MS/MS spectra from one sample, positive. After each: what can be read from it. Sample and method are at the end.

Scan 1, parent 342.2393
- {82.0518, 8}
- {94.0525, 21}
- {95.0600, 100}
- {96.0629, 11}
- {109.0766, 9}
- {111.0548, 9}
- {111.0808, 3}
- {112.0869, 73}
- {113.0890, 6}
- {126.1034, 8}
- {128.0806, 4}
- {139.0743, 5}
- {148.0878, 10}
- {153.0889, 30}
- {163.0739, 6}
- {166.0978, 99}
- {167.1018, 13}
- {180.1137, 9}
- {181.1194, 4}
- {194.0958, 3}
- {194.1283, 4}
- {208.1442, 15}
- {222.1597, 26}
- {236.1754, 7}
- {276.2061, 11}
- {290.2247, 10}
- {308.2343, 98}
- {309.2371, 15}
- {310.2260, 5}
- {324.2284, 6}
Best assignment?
Tentative composition C17H32N3O4+. It comes off at 248 s.
Peaks: 324.2284: C17H30N3O3+ loss of H2O | 276.2061: C16H26N3O+ loss of CH6O3 | 236.1754: C13H22N3O+ | 222.1597: C12H20N3O+ | 208.1442: C11H18N3O+ | 194.1283: C10H16N3O+ | 180.1137: C9H14N3O+ | 166.0978: C8H12N3O+ | 153.0889: C7H11N3O+• | 148.0878: C8H10N3+ | 126.1034: C6H12N3+ | 112.0869: C5H10N3+ | 111.0548: C5H7N2O+ | 109.0766: C6H9N2+ | 95.0600: C5H7N2+ | 94.0525: C5H6N2+•

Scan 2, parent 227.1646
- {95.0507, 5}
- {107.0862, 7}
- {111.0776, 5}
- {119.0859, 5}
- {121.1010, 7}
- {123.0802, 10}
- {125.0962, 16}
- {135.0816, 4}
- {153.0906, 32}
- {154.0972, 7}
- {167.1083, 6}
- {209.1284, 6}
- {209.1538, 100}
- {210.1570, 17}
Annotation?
Ion C13H23O3+, likely [M+H]+ of C13H22O3; structure open. It comes off at 305 s.
Peaks: 209.1538: C13H21O2+ loss of H2O | 153.0906: C9H13O2+ loss of C4H10O | 125.0962: C8H13O+ | 123.0802: C8H11O+ | 121.1010: C9H13+ | 119.0859: C9H11+ | 107.0862: C8H11+

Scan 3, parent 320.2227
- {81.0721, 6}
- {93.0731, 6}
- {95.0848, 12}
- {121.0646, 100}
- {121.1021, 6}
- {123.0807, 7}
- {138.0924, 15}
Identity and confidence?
Ion formula C19H30NO3+; adduct and structure open. It comes off at 338 s.
Peaks: 123.0807: C8H11O+ | 121.1021: C9H13+ | 121.0646: C8H9O+ | 95.0848: C7H11+

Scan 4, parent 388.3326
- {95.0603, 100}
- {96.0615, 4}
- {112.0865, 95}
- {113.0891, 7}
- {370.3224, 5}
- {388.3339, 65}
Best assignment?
Ion C24H42N3O+, likely [M+H]+ of C24H41N3O; structure open. Class: Fatty Acyls. It comes off at 402 s.
Peaks: 388.3339: precursor | 370.3224: C24H40N3+ loss of H2O | 112.0865: C5H10N3+ | 95.0603: C5H7N2+

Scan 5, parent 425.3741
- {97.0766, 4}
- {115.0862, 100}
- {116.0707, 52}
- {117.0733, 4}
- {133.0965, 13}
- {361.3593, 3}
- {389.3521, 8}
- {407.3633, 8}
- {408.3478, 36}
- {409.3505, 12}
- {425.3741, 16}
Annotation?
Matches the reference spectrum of FA 20:1 amide of ornithine: C25H48N2O3, ion [M+H]+. It comes off at 420 s.
Peaks: 425.3741: precursor | 408.3478: C25H46NO3+ loss of NH3 | 407.3633: C25H47N2O2+ loss of H2O | 389.3521: C25H45N2O+ loss of 2 H2O | 133.0965: C5H13N2O2+ | 116.0707: C5H10NO2+ | 115.0862: C5H11N2O+ | 97.0766: C5H9N2+

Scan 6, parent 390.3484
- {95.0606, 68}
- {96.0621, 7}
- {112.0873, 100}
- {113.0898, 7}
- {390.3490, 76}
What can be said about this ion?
Ion C24H44N3O+, likely [M+H]+ of C24H43N3O; structure open. It comes off at 421 s.
Peaks: 390.3490: precursor | 112.0873: C5H10N3+ | 95.0606: C5H7N2+

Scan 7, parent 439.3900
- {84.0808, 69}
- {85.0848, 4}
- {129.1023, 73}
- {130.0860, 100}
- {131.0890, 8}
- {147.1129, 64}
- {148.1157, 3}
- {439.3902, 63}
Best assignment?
Ion C26H51N2O3+, likely [M+H]+ of C26H50N2O3; structure open. It comes off at 422 s.
Peaks: 439.3902: precursor | 147.1129: C6H15N2O2+ | 130.0860: C6H12NO2+ | 129.1023: C6H13N2O+ | 84.0808: C5H10N+

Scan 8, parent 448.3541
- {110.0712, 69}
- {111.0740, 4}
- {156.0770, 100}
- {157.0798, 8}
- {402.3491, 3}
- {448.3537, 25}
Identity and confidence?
Lipid *NC(Cc1ncc[nH]1)C(=O)O with * = one 20:1 acyl chain (C26H45N3O3, [M+H]+), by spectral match. It comes off at 424 s.
Peaks: 448.3537: precursor | 402.3491: C25H44N3O+ loss of CH2O2 | 156.0770: C6H10N3O2+ | 110.0712: C5H8N3+

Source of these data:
MS platform: maXis
Method: LC-MS/MS positive mode, maXis Q-ToF
Run type: standard
Material: synthetic N-acyl amide mixture from C20:1 fatty acid
Study: Synthetic mixtures of acyl amides
